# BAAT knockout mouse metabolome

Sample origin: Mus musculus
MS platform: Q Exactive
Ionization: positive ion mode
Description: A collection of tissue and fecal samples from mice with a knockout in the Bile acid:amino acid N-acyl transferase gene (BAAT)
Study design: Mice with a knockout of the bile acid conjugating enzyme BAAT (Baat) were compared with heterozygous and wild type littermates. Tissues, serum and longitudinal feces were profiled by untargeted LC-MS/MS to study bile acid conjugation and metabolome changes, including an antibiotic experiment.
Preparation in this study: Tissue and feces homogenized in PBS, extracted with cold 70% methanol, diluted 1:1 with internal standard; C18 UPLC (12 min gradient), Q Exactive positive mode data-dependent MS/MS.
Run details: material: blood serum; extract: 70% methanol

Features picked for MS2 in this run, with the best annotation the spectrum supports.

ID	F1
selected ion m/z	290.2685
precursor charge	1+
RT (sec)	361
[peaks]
[56.0497, 9] <C3H6N+>
[57.0700, 8] <C4H9+>
[58.0653, 6] <C3H8N+>
[60.0446, 2] <C2H6NO+>
[71.0855, 4] <C5H11+>
[74.0599, 9] <C3H8NO+>
[85.1011, 1]
[86.0600, 1]
[88.0756, 34] <C4H10NO+>
[118.0861, 6] <C5H12NO2+>
[122.0811, 6] <C4H12NO3+>
[242.2474, 37] <C15H32NO+ (CH4O2 lost)>
[272.2576, 2] <C16H34NO2+ (H2O lost)>
[290.2684, 100] <C16H36NO3+ precursor>
ID: The ion is C16H36NO3+. Class: Organonitrogen compounds. (p = 0.99)

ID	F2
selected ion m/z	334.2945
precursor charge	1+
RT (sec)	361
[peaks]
[56.0496, 7] <C3H6N+>
[57.0700, 5] <C4H9+>
[58.0653, 6] <C3H8N+>
[60.0448, 3] <C2H6NO+>
[70.0649, 2] <C4H8N+>
[74.0600, 3] <C3H8NO+>
[88.0756, 34] <C4H10NO+>
[91.0633, 3]
[104.0370, 2]
[126.8325, 2]
[132.1021, 10] <C6H14NO2+>
[162.1116, 2] <C7H16NO3+>
[166.1069, 4] <C6H16NO4+>
[194.1651, 2]
[230.8743, 4]
[242.2473, 32] <C15H32NO+ (C3H8O3 lost)>
[286.2744, 10] <C17H36NO2+ (CH4O2 lost)>
[316.2836, 2] <C18H38NO3+ (H2O lost)>
[334.2946, 100] <C18H40NO4+ precursor>
ID: The ion is C18H40NO4+. Class: Organonitrogen compounds. (p = 0.97)

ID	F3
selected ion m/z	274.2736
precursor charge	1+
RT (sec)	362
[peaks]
[57.0701, 11] <C4H9+>
[58.0653, 5] <C3H8N+>
[70.0651, 2] <C4H8N+>
[71.0854, 5] <C5H11+>
[85.1010, 2]
[88.0755, 3] <C4H10NO+>
[106.0864, 2]
[121.0286, 6]
[167.0335, 2]
[212.2370, 56] <C14H30N+ (C2H6O2 lost)>
[256.2632, 3] <C16H34NO+ (H2O lost)>
[274.2735, 100] <C16H36NO2+ precursor>
ID: C16H36NO2+; most likely C16H35NO2 as [M+H]+. No structure assigned. (p = 0.97).
Ranked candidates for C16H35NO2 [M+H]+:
2-[2-(dodecylamino)ethoxy]ethanol, CCCCCCCCCCCCNCCOCCO (0.08)
Lauryldiethanolamine, CCCCCCCCCCCCN(CCO)CCO (0.05)
other (0.87)

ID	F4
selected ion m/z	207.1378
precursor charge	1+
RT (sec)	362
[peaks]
[55.0543, 7] <C4H7+>
[57.0336, 9] <C3H5O+>
[79.0541, 8] <C6H7+>
[81.0697, 17] <C6H9+>
[91.0539, 11] <C7H7+>
[93.0698, 21] <C7H9+>
[95.0856, 14] <C7H11+>
[105.0699, 22] <C8H9+>
[107.0855, 22] <C8H11+>
[109.0647, 10] <C7H9O+ (C6H10O lost)>
[119.0854, 33] <C9H11+ (C4H8O2 lost)>
[120.0806, 7]
[121.1009, 8] <C9H13+ (C4H6O2 lost)>
[123.0801, 8] <C8H11O+ (C5H8O lost)>
[133.1010, 8] <C10H13+ (C3H6O2 lost)>
[135.0803, 29] <C9H11O+ (C4H8O lost)>
[137.1323, 8] <C10H17+ (C3H2O2 lost)>
[147.1166, 36] <C11H15+ (C2H4O2 lost)>
[161.1319, 10] <C12H17+ (CH2O2 lost)>
[165.1272, 57] <C11H17O+ (C2H2O lost)>
[189.1272, 35] <C13H17O+ (H2O lost)>
[207.1375, 100] <C13H19O2+ precursor>
ID: Formula only (level 4): ion C13H19O2+; adduct uncertain.

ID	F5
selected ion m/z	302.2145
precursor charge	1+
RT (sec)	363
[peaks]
[55.0544, 26] <C4H7+>
[67.0542, 62] <C5H7+>
[69.0698, 38] <C5H9+>
[71.0493, 13] <C4H7O+>
[79.0544, 14] <C6H7+>
[81.0698, 91] <C6H9+>
[83.0854, 21] <C6H11+>
[93.0701, 16] <C7H9+>
[95.0854, 98] <C7H11+>
[97.1014, 18] <C7H13+>
[105.0704, 13] <C8H9+>
[107.0857, 17] <C8H11+>
[109.1011, 53] <C8H13+>
[119.0855, 25] <C9H11+>
[123.1172, 19] <C9H15+>
[133.1012, 24] <C10H13+>
[147.1173, 13] <C11H15+>
[163.1489, 13] <C12H19+>
[165.1636, 100] <C12H21+>
[189.1633, 62] <C14H21+>
[207.1741, 51] <C14H23O+ (C2H9NOS lost)>
[285.1878, 45] <C16H29O2S+ (NH3 lost)>
ID: Ion formula probably C16H32NO2S+. (p = 0.81)

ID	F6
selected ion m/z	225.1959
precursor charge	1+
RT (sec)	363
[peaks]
[55.0545, 8] <C4H7+>
[61.0398, 18]
[79.0542, 1]
[83.0854, 19] <C6H11+ (*C1CCCCC1)>
[93.0697, 2]
[94.0731, 2]
[100.1120, 37] <C6H14N+ (*NC1CCCCC1)>
[117.9796, 1]
[143.1177, 12] <C7H15N2O+ (*NC(=O)NC1CCCCC1)>
[166.0569, 2]
[225.1958, 100] <C13H25N2O+ precursor>
ID: Dicyclohexylurea, C13H24N2O, [M+H]+, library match (level 2). SMILES N(C(=O)NC1CCCCC1)C1CCCCC1. Compound class: Organic acids and derivatives / Organic carbonic acids and derivatives.

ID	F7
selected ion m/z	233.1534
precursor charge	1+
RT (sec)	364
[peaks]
[67.0543, 14] <C5H7+>
[69.0336, 9] <C4H5O+>
[79.0545, 7] <C6H7+>
[81.0700, 10] <C6H9+>
[91.0541, 10] <C7H7+>
[93.0696, 13] <C7H9+>
[105.0700, 9] <C8H9+>
[107.0853, 11] <C8H11+>
[109.0649, 26] <C7H9O+>
[109.1010, 14] <C8H13+>
[119.0854, 13] <C9H11+>
[121.0648, 11] <C8H9O+>
[123.0440, 17] <C7H7O2+>
[123.0798, 7] <C8H11O+>
[135.0801, 13] <C9H11O+ (C6H10O lost)>
[137.0961, 8] <C9H13O+ (C6H8O lost)>
[145.1011, 10] <C11H13+ (C4H8O2 lost)>
[147.0801, 8] <C10H11O+ (C5H10O lost)>
[163.1114, 14] <C11H15O+ (C4H6O lost)>
[187.1475, 8] <C14H19+ (CH2O2 lost)>
[215.1431, 11] <C15H19O+ (H2O lost)>
[233.1535, 100] <C15H21O2+ precursor>
ID: The ion is C15H21O2+. (p = 1.00)

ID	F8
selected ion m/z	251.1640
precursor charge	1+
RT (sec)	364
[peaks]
[59.0493, 43] <C3H7O+>
[67.0543, 34] <C5H7+>
[79.0541, 14] <C6H7+>
[81.0697, 18] <C6H9+>
[93.0698, 23] <C7H9+>
[95.0490, 11] <C6H7O+>
[95.0854, 17] <C7H11+>
[97.0645, 10] <C6H9O+>
[107.0854, 15] <C8H11+>
[109.0647, 59] <C7H9O+>
[109.1011, 29] <C8H13+>
[119.0853, 11] <C9H11+>
[121.0644, 8] <C8H9O+>
[121.1012, 11] <C9H13+>
[123.0440, 56] <C7H7O2+>
[135.0802, 8] <C9H11O+>
[137.0960, 8] <C9H13O+>
[145.1008, 11] <C11H13+>
[187.1475, 12] <C14H19+ (CH2O2 + H2O lost)>
[215.1426, 23] <C15H19O+ (2 H2O lost)>
[233.1530, 100] <C15H21O2+ (H2O lost)>
[251.1635, 11] <C15H23O3+ precursor>
ID: C15H23O3+; most likely C15H22O3 as [M+H]+. No structure assigned. (p = 0.92)

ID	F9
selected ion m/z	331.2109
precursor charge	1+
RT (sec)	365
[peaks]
[55.0180, 5] <C3H3O+>
[55.0544, 40] <C4H7+>
[67.0543, 12] <C5H7+>
[69.0698, 6] <C5H9+>
[79.0541, 12] <C6H7+>
[81.0698, 8] <C6H9+>
[83.0490, 4]
[83.0853, 41] <C6H11+>
[97.1011, 60] <C7H13+>
[107.0856, 15] <C8H11+>
[111.0805, 7] <C7H11O+>
[125.0961, 56] <C8H13O+>
[135.0808, 8] <C9H11O+>
[139.1123, 5] <C9H15O+>
[143.1068, 22] <C8H15O2+>
[171.1016, 5] <C9H15O3+>
[175.0961, 11] <C8H15O4+>
[189.1120, 100] <C9H17O4+>
[256.2984, 5]
[312.8681, 5]
[313.1998, 6] <C17H29O5+ (H2O lost)>
ID: C17H31O6+; most likely C17H30O6 as [M+H]+. No structure assigned. (p = 0.96).
Ranked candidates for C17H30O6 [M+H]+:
O=C(O)CCCCCCCOC(=O)CCCCCCCC(=O)O (in silico) (0.10)
other (0.90)

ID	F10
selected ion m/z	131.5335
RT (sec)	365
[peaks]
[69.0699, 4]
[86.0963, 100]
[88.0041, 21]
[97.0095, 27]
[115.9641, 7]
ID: Unknown.

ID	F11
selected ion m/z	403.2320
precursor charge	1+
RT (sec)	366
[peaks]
[55.0544, 19] <C4H7+>
[67.0543, 5] <C5H7+>
[69.0698, 37] <C5H9+>
[81.0697, 4]
[83.0490, 7] <C5H7O+>
[83.0854, 10] <C6H11+>
[97.1011, 24] <C7H13+>
[101.0596, 9] <C5H9O2+>
[107.0854, 7] <C8H11+>
[111.0440, 9] <C6H7O2+>
[125.0960, 23] <C8H13O+>
[129.0545, 7] <C6H9O3+>
[189.1119, 23] <C9H17O4+>
[215.1277, 15] <C11H19O4+>
[257.1742, 100] <C14H25O4+>
[385.2211, 12] <C20H33O7+ (H2O lost)>
ID: C20H35O8+; most likely C20H34O8 as [M+H]+. No structure assigned. (p = 0.99).
Ranked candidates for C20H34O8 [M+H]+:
CC(C)(COC(=O)CCCCCCCC(=O)O)COC(=O)CCCCC(=O)O (in silico) (0.18)
other (0.82)

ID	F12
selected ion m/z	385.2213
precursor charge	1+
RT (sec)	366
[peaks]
[55.0544, 39] <C4H7+>
[67.0543, 8] <C5H7+>
[69.0698, 57] <C5H9+>
[79.0540, 8] <C6H7+>
[81.0697, 8] <C6H9+>
[83.0490, 13] <C5H7O+>
[83.0854, 20] <C6H11+>
[93.0696, 4]
[97.1011, 44] <C7H13+>
[101.0596, 16] <C5H9O2+>
[107.0855, 12] <C8H11+>
[111.0439, 16] <C6H7O2+>
[125.0960, 39] <C8H13O+>
[129.0545, 11] <C6H9O3+>
[135.0801, 4] <C9H11O+>
[147.0651, 5] <C6H11O4+>
[189.1119, 37] <C9H17O4+>
[215.1276, 10] <C11H19O4+>
[221.1533, 4]
[239.1639, 4] <C14H23O3+>
[257.1742, 100] <C14H25O4+>
[385.2212, 32] <C20H33O7+ precursor>
ID: The ion is C20H33O7+. This ion alone may not settle the call. (p = 0.98)

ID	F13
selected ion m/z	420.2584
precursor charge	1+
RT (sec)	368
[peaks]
[55.0544, 13] <C4H7+>
[69.0698, 33] <C5H9+>
[81.0696, 3]
[83.0491, 4] <C5H7O+>
[83.0855, 9] <C6H11+>
[97.1011, 21] <C7H13+>
[101.0596, 7] <C5H9O2+>
[107.0854, 5] <C8H11+>
[111.0440, 10] <C6H7O2+>
[125.0960, 22] <C8H13O+>
[129.0547, 6] <C6H9O3+>
[189.1116, 21] <C9H17O4+>
[215.1271, 16] <C11H19O4+>
[257.1742, 100] <C14H25O4+>
[275.1841, 4] <C14H27O5+>
[385.2216, 19] <C20H33O7+ (H2O + NH3 lost)>
ID: C20H38NO8+; most likely C20H34O8 as [M+NH4]+. No structure assigned. (p = 0.99).
Ranked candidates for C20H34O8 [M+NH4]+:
CC(C)(COC(=O)CCCCCCCC(=O)O)COC(=O)CCCCC(=O)O (in silico) (0.21)
other (0.79)

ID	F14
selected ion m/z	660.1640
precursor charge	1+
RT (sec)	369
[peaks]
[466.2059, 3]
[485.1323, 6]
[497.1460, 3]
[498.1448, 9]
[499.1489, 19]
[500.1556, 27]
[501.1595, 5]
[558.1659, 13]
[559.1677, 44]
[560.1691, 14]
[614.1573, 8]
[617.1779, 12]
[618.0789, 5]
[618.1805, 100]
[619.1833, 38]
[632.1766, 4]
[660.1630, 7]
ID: Not annotated.

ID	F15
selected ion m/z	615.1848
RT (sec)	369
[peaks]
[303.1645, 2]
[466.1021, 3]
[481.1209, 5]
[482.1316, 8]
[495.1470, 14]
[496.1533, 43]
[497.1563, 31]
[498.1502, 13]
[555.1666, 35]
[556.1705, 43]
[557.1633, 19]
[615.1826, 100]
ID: Unknown.

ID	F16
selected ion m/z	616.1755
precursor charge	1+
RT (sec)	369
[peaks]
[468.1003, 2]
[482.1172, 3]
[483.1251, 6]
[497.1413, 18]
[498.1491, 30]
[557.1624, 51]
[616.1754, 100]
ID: Not annotated.

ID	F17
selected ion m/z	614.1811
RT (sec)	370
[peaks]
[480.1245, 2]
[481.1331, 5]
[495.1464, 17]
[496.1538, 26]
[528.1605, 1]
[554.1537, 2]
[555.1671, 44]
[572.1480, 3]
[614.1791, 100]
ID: Unknown.

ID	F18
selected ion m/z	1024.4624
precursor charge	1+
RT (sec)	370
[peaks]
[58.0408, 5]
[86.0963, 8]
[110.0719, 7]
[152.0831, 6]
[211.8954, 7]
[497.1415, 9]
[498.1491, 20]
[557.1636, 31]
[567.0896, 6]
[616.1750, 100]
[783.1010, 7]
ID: No confident match or formula.

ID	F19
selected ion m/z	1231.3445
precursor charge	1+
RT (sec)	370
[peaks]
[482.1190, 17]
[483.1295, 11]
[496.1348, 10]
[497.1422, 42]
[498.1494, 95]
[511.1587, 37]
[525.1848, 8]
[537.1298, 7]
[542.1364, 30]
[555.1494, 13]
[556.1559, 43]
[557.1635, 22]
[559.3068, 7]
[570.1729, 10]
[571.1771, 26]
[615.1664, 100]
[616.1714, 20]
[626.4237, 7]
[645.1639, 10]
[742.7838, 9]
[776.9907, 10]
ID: Not annotated.

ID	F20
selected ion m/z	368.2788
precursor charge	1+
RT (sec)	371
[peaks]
[57.0337, 4] <C3H5O+>
[60.0809, 11] <C3H10N+>
[67.0544, 4]
[69.0700, 4]
[81.0698, 6] <C6H9+>
[85.0283, 100] <C4H5O2+>
[95.0855, 3]
[109.1008, 3]
[144.1018, 4]
[368.2787, 52] <C21H38NO4+ precursor>
ID: The ion is C21H38NO4+. Class: Fatty Acyls. (p = 1.00)
